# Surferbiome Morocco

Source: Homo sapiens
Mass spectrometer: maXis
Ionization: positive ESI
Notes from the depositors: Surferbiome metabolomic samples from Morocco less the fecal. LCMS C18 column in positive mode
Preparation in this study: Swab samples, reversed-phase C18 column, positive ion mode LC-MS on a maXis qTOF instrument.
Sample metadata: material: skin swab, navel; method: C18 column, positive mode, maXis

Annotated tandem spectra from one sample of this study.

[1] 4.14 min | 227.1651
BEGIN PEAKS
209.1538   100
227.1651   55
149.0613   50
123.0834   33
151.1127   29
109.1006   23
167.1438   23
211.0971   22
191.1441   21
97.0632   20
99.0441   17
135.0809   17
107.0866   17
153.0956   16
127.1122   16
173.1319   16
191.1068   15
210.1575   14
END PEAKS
Ion formula C13H23O3+; adduct and structure open.
Peaks:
m/z 227.1651 C13H23O3+ (precursor)
m/z 209.1538 C13H21O2+ (loss of H2O)
m/z 191.1441 C13H19O+ (loss of 2 H2O)
m/z 167.1438 C11H19O+ (loss of C2H4O2)
m/z 151.1127 C10H15O+ (loss of C3H8O2)
m/z 127.1122 C8H15O+ (loss of C5H8O2)
m/z 109.1006 C8H13+ (loss of C5H10O3)
m/z 107.0866 C8H11+ (loss of C5H12O3)
m/z 99.0441 C5H7O2+ (loss of C8H16O)

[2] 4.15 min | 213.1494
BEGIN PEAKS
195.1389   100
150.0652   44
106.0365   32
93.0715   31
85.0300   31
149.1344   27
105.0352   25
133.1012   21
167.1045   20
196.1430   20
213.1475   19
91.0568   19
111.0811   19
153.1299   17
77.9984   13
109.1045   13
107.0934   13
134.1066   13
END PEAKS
Ion formula C12H21O3+; adduct and structure open.
Peaks:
m/z 195.1389 C12H19O2+ (loss of H2O)
m/z 153.1299 C10H17O+ (loss of C2H4O2)
m/z 149.1344 C11H17+ (loss of CH2O2 + H2O)
m/z 133.1012 C10H13+ (loss of C2H8O3)
m/z 111.0811 C7H11O+ (loss of C5H10O2)
m/z 105.0352 C7H5O+ (loss of C5H16O2)
m/z 93.0715 C7H9+ (loss of C5H12O3)
m/z 85.0300 C4H5O2+ (loss of C8H16O)
Structure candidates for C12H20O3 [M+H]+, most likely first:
6% Dihydrojasmonic Acid, CCCCCC1C(=O)CCC1CC(=O)O
6% 4-hydroxy-8-propyl-2,3,4,7,8,9-hexahydrooxecin-10-one, CCCC1CC=CC(O)CCOC(=O)C1
88% not listed

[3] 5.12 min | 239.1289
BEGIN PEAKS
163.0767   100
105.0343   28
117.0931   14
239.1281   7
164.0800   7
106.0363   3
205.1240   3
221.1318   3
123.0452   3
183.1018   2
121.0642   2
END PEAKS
Ion C13H19O4+, likely [M+H]+ of C13H18O4; structure open. Likely class: Benzene and substituted derivatives.
Peaks:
m/z 239.1281 C13H19O4+ (precursor)
m/z 163.0767 C10H11O2+ (loss of C3H8O2)
m/z 117.0931 C6H13O2+ (loss of C7H6O2)
m/z 105.0343 C7H5O+ (loss of C6H14O3)
Structure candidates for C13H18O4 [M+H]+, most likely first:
30% 1-(2-hydroxypropoxy)propan-2-yl benzoate, CC(O)COCC(C)OC(=O)c1ccccc1
12% 3-(3-hydroxypropoxy)propyl benzoate, O=C(OCCCOCCCO)c1ccccc1
6% 2-(2-hydroxypropoxy)propyl benzoate, CC(O)COC(C)COC(=O)c1ccccc1
6% 1-(1-hydroxypropan-2-yloxy)propan-2-yl benzoate, CC(CO)OCC(C)OC(=O)c1ccccc1
3% 2-(1-hydroxypropan-2-yloxy)propyl benzoate, CC(CO)OC(C)COC(=O)c1ccccc1
43% not listed
